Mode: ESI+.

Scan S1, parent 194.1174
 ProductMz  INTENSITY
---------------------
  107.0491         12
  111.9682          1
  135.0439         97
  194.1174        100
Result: Ion formula C11H16NO2+; adduct and structure open. (p = 0.99). It comes off at 8 s.
Fragment ions: 107.0491 C7H7O+ loss of C4H9NO; 135.0439 C8H7O2+ loss of C3H9N; 194.1174 C11H16NO2+ precursor

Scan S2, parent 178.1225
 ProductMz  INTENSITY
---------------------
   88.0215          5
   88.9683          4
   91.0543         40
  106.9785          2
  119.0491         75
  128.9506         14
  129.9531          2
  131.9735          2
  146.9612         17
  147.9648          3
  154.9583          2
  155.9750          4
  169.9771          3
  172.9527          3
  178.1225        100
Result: Ion formula C11H16NO+; adduct and structure open. (p = 1.00). It comes off at 16 s.
Fragment ions: 91.0543 C7H7+ loss of C4H9NO; 119.0491 C8H7O+ loss of C3H9N; 178.1225 C11H16NO+ precursor

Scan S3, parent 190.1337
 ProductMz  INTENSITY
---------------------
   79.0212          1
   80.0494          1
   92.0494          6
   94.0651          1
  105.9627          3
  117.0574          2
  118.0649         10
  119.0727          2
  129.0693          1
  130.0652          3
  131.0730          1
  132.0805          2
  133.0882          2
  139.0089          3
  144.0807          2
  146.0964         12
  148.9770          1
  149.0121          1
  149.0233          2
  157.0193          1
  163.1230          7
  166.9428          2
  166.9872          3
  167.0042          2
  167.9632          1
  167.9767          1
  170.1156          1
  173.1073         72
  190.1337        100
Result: C11H16N3+; most likely C11H15N3 as [M+H]+. No structure assigned. (p = 0.74). It comes off at 33 s.
Ranked candidates for C11H15N3 [M+H]+: N=CN1CCCCC1c1cccnc1 (in silico) 0.17; none of these 0.83
Fragment ions: 92.0494 C6H6N+ loss of C5H10N2; 118.0649 C8H8N+ loss of C3H8N2; 146.0964 C10H12N+ loss of CH4N2; 163.1230 C10H15N2+ loss of HCN; 173.1073 C11H13N2+ loss of NH3; 190.1337 C11H16N3+ precursor

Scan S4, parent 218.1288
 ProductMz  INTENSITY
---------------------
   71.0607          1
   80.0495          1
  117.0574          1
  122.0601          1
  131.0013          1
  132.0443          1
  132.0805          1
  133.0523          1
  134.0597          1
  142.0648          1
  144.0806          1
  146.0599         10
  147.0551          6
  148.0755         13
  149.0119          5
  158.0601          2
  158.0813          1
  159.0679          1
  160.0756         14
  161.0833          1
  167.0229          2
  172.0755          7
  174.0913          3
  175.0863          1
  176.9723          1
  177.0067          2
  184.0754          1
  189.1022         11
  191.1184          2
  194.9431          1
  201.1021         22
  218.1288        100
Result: C12H16N3O+; most likely C12H15N3O as [M+H]+. No structure assigned. (p = 0.86). It comes off at 35 s.
Ranked candidates for C12H15N3O [M+H]+: N=CN1CC2CC(C1)c1cccc(=O)n1C2 (in silico) 0.14; none of these 0.86
Fragment ions: 122.0601 C7H8NO+ loss of C5H8N2; 132.0443 C8H6NO+ loss of C4H10N2; 132.0805 C9H10N+ loss of C3H6N2O; 134.0597 C8H8NO+ loss of C4H8N2; 144.0806 C10H10N+ loss of C2H6N2O; 146.0599 C9H8NO+ loss of C3H8N2; 147.0551 C8H7N2O+ loss of C4H9N; 148.0755 C9H10NO+ loss of C3H6N2; 158.0601 C10H8NO+ loss of C2H8N2; 160.0756 C10H10NO+ loss of C2H6N2; 172.0755 C11H10NO+ loss of CH6N2; 174.0913 C11H12NO+ loss of CH4N2; 189.1022 C11H13N2O+ loss of CH3N; 191.1184 C11H15N2O+ loss of HCN; 201.1021 C12H13N2O+ loss of NH3; 218.1288 C12H16N3O+ precursor

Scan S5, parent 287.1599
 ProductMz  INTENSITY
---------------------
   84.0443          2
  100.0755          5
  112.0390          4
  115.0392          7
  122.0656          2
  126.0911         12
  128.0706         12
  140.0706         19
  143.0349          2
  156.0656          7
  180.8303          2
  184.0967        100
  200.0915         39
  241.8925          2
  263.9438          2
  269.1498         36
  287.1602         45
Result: C13H23N2O5+; most likely C13H22N2O5 as [M+H]+. No structure assigned. (p = 0.75). It comes off at 35 s.
Fragment ions: 100.0755 C5H10NO+; 115.0392 C5H7O3+; 126.0911 C7H12NO+; 128.0706 C6H10NO2+; 140.0706 C7H10NO2+; 156.0656 C7H10NO3+; 184.0967 C9H14NO3+; 200.0915 C9H14NO4+ loss of C4H9NO; 269.1498 C13H21N2O4+ loss of H2O; 287.1602 C13H23N2O5+ precursor

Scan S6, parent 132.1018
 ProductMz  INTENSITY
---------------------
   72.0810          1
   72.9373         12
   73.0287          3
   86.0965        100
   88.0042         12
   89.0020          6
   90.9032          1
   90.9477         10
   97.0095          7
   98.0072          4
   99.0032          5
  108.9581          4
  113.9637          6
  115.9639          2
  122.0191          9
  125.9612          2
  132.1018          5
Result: C6H14NO2+; most likely C6H13NO2 as [M+H]+. No structure assigned. Likely class: Carboxylic acids and derivatives. (p = 0.96). It comes off at 35 s.
Ranked candidates for C6H13NO2 [M+H]+: Leucine, CC(C)CC(N)C(=O)O 0.28; Isoleucine, CCC(C)C(N)C(=O)O 0.12; Norleucine, CCCCC(N)C(=O)O 0.05; none of these 0.55
Fragment ions: 86.0965 C5H12N+ loss of CH2O2; 132.1018 C6H14NO2+ precursor

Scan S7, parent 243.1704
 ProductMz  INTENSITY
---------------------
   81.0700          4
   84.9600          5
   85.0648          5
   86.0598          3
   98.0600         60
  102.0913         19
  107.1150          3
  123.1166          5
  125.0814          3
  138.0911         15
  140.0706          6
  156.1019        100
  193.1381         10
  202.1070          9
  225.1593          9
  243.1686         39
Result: Tentative composition C12H23N2O3+. (p = 0.90). It comes off at 36 s.
Fragment ions: 85.0648 C5H9O+; 98.0600 C5H8NO+; 102.0913 C5H12NO+; 123.1166 C9H15+; 138.0911 C8H12NO+; 140.0706 C7H10NO2+; 156.1019 C8H14NO2+ loss of C4H9NO; 225.1593 C12H21N2O2+ loss of H2O; 243.1686 C12H23N2O3+ precursor

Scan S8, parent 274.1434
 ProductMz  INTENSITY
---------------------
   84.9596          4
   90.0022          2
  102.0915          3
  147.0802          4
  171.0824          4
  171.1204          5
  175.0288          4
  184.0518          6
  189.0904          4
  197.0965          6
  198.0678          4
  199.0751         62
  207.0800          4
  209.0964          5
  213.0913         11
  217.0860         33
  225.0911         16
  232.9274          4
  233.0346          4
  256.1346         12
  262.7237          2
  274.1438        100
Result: [M+H]+ of C16H19NO3. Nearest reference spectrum O-Desmethyl Galanthamine, CN1CCC23C=CC(O)CC2Oc2c(O)ccc(c23)C1; the fit is partial, so an isomer is as likely. Belongs to Alkaloids and derivatives > Amaryllidaceae alkaloids. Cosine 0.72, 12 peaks. It comes off at 37 s.
Fragment ions: 147.0802 C10H11O+; 189.0904 C12H13O2+ loss of C4H7NO; 197.0965 C14H13O+ loss of C2H7NO2; 199.0751 C13H11O2+ loss of C3H9NO; 207.0800 C15H11O+ loss of CH9NO2; 209.0964 C15H13O+ loss of CH7NO2; 213.0913 C14H13O2+ loss of C2H7NO; 217.0860 C13H13O3+ loss of C3H7N; 225.0911 C15H13O2+ loss of CH7NO; 274.1438 C16H20NO3+ precursor

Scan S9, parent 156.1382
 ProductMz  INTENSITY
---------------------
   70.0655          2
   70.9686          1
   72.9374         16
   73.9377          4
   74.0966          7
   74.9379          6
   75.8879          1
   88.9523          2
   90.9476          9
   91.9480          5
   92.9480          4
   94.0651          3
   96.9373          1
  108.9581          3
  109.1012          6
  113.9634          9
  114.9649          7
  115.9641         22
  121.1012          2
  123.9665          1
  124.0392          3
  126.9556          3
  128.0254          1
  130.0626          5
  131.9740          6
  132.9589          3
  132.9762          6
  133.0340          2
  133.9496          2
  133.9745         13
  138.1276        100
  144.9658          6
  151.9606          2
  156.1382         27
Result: Ion formula C9H18NO+; adduct and structure open. (p = 0.98). It comes off at 37 s.
Fragment ions: 74.0966 C4H12N+ loss of C5H6O; 109.1012 C8H13+ loss of CH5NO; 138.1276 C9H16N+ loss of H2O; 156.1382 C9H18NO+ precursor

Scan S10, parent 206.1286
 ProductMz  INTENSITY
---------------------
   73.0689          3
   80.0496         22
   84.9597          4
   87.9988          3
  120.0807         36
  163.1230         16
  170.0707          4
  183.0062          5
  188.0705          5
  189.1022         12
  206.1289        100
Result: C11H16N3O+; most likely C11H15N3O as [M+H]+. No structure assigned. (p = 0.87). It comes off at 38 s.
Ranked candidates for C11H15N3O [M+H]+: 4-piperazin-1-ylbenzamide, NC(=O)c1ccc(N2CCNCC2)cc1 0.16; 4-phenylpiperazine-1-carboxamide, NC(=O)N1CCN(c2ccccc2)CC1 0.12; 5-methyl-1-(3-methylphenyl)-1,2,4-triazinan-3-one, Cc1cccc(N2CC(C)NC(=O)N2)c1 0.08; none of these 0.64
Fragment ions: 80.0496 C5H6N+; 120.0807 C8H10N+ loss of C3H6N2O; 163.1230 C10H15N2+ loss of HNCO; 189.1022 C11H13N2O+ loss of NH3; 206.1289 C11H16N3O+ precursor

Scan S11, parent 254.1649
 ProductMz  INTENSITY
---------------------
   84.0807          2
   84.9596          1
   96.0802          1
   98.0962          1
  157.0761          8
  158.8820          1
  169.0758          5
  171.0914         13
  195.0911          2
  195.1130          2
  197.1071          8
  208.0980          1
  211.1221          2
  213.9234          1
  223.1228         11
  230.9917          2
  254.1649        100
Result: Formula C16H19N3, ion [M+H]+. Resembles Anabasamine (CN1CCCCC1c1ccc(-c2cccnc2)nc1) but not peak for peak; possibly an isomer. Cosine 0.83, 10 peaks. It comes off at 39 s.
Fragment ions: 84.0807 C5H10N+; 96.0802 C6H10N+; 98.0962 C6H12N+; 157.0761 C10H9N2+ loss of C6H11N; 169.0758 C11H9N2+ loss of C5H11N; 171.0914 C11H11N2+ loss of C5H9N; 195.0911 C13H11N2+ loss of C3H9N; 197.1071 C13H13N2+ loss of C3H7N; 211.1221 C14H15N2+ loss of C2H5N; 223.1228 C15H15N2+ loss of CH5N; 254.1649 C16H20N3+ precursor

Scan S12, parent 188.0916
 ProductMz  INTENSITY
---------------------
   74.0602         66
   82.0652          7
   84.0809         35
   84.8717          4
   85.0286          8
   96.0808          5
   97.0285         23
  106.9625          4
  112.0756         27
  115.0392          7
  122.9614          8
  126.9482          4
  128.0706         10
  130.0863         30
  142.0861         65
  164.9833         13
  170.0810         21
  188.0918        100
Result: Ion formula C8H14NO4+; adduct and structure open. (p = 0.98). It comes off at 42 s.
Fragment ions: 74.0602 C3H8NO+; 82.0652 C5H8N+; 84.0809 C5H10N+; 85.0286 C4H5O2+; 96.0808 C6H10N+ loss of C2H4O4; 97.0285 C5H5O2+ loss of C3H9NO2; 112.0756 C6H10NO+ loss of C2H4O3; 115.0392 C5H7O3+ loss of C3H7NO; 128.0706 C6H10NO2+ loss of C2H4O2; 130.0863 C6H12NO2+ loss of C2H2O2; 142.0861 C7H12NO2+ loss of CH2O2; 170.0810 C8H12NO3+ loss of H2O; 188.0918 C8H14NO4+ precursor

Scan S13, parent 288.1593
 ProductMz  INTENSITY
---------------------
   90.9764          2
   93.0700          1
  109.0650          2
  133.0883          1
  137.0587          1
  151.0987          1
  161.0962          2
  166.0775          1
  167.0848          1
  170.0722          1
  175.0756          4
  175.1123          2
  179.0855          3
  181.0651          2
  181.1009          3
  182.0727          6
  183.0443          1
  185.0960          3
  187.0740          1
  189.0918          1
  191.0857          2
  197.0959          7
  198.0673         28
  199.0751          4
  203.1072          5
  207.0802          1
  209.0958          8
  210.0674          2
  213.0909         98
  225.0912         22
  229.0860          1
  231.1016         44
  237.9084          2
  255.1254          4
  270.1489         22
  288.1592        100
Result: galanthamine, C17H21NO3, [M+H]+, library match (level 2). SMILES COc1ccc2c3c1OC1CC(O)C=CC31CCN(C)C2 Regioisomers cannot be ruled out by MS2. (Amaryllidaceae alkaloids). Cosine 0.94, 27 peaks. It comes off at 45 s.
Fragment ions: 109.0650 C7H9O+; 137.0587 C8H9O2+; 161.0962 C11H13O+; 175.0756 C11H11O2+; 175.1123 C12H15O+; 179.0855 C14H11+; 181.1009 C14H13+; 185.0960 C13H13O+; 189.0918 C12H13O2+ loss of C5H9NO; 191.0857 C15H11+ loss of C2H11NO3; 197.0959 C14H13O+ loss of C3H9NO2; 198.0673 C13H10O2+•; 199.0751 C13H11O2+ loss of C4H11NO; 203.1072 C13H15O2+ loss of C4H7NO; 207.0802 C15H11O+ loss of C2H11NO2; 209.0958 C15H13O+ loss of C2H9NO2; 213.0909 C14H13O2+ loss of C3H9NO; 225.0912 C15H13O2+ loss of C2H9NO; 229.0860 C14H13O3+ loss of C3H9N; 231.1016 C14H15O3+ loss of C3H7N; 270.1489 C17H20NO2+ loss of H2O; 288.1592 C17H22NO3+ precursor

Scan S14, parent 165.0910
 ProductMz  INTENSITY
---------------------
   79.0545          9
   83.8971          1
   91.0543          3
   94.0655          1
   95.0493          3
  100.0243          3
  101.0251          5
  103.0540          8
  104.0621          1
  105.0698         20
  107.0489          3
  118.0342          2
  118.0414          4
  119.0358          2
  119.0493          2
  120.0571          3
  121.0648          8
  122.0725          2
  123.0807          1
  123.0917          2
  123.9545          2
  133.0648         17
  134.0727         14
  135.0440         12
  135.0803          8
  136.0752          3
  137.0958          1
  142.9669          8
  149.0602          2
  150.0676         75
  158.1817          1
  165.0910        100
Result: Ion formula C10H13O2+; adduct and structure open. (p = 1.00). It comes off at 50 s.
Ranked candidates: 1-(3,4-dimethoxyphenyl)ethanol, COc1ccc(C(C)O)cc1OC as [M+H-H2O]+ 0.26; 3,4-Dimethoxystyrene, C=Cc1ccc(OC)c(OC)c1 as [M+H]+ 0.04; 3,4-Dimethoxyphenethyl alcohol, COc1ccc(CCO)cc1OC as [M+H-H2O]+ 0.04; none of these 0.66
Fragment ions: 79.0545 C6H7+ loss of C4H6O2; 103.0540 C8H7+ loss of C2H6O2; 105.0698 C8H9+ loss of C2H4O2; 107.0489 C7H7O+ loss of C3H6O; 121.0648 C8H9O+ loss of C2H4O; 133.0648 C9H9O+ loss of CH4O; 134.0727 C9H10O+•; 135.0440 C8H7O2+ loss of C2H6; 135.0803 C9H11O+ loss of CH2O; 150.0676 C9H10O2+•; 165.0910 C10H13O2+ precursor

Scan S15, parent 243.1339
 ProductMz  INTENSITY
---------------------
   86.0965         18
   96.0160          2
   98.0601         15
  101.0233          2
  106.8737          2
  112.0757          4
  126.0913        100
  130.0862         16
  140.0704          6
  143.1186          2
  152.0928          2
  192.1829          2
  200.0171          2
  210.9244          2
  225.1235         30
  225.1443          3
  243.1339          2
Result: C11H19N2O4+; most likely C11H18N2O4 as [M+H]+. No structure assigned. (p = 0.91). It comes off at 51 s.
Ranked candidates for C11H18N2O4 [M+H]+: 4-oxo-4-[3-(2-oxopyrrolidin-1-yl)propylamino]butanoic acid, O=C(O)CCC(=O)NCCCN1CCCC1=O (in silico) 0.21; none of these 0.79
Fragment ions: 86.0965 C5H12N+; 98.0601 C5H8NO+; 126.0913 C7H12NO+; 130.0862 C6H12NO2+; 140.0704 C7H10NO2+; 225.1235 C11H17N2O3+ loss of H2O; 243.1339 C11H19N2O4+ precursor

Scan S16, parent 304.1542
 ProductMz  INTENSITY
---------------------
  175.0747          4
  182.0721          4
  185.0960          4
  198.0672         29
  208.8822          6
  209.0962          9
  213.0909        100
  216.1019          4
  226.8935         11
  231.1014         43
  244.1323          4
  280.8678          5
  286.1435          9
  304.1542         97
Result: Ion formula C17H22NO4+; adduct and structure open. Likely class: Amaryllidaceae alkaloids. (p = 1.00). It comes off at 53 s.
Fragment ions: 198.0672 C13H10O2+•; 209.0962 C15H13O+ loss of C2H9NO3; 213.0909 C14H13O2+ loss of C3H9NO2; 231.1014 C14H15O3+ loss of C3H7NO; 244.1323 C15H18NO2+ loss of C2H4O2; 286.1435 C17H20NO3+ loss of H2O; 304.1542 C17H22NO4+ precursor

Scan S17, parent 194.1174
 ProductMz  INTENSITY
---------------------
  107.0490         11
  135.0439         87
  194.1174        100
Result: Ion formula C11H16NO2+; adduct and structure open. (p = 0.99). It comes off at 54 s.
Fragment ions: 107.0490 C7H7O+ loss of C4H9NO; 135.0439 C8H7O2+ loss of C3H9N; 194.1174 C11H16NO2+ precursor

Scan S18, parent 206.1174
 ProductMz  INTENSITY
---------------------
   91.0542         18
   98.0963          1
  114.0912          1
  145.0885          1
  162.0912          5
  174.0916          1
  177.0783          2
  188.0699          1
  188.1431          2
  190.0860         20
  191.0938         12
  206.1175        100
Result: Formula C12H15NO2, ion [M+H]+. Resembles Dehydrosalsolidine (C1CN=C(C)c2cc(OC)c(OC)cc21) but not peak for peak; possibly an isomer. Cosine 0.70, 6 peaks. It comes off at 55 s.
Fragment ions: 162.0912 C10H12NO+ loss of C2H4O; 174.0916 C11H12NO+ loss of CH4O; 190.0860 C11H12NO2+ loss of CH4; 191.0938 C11H13NO2+•; 206.1175 C12H16NO2+ precursor

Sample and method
Acquired on: Q Exactive
Preparation in this study: Natural products mixture analysed on a Q Exactive with a 10 cm C18 column.
Study design: A mixture of natural products from the NIH collection was analysed by LC-MS on a Q Exactive.
This injection: method: Q Exactive, C18 column 10 cm; material: NIH natural products mixture
Title: NIH NP mixture UV
Keywords: NIH Natural products
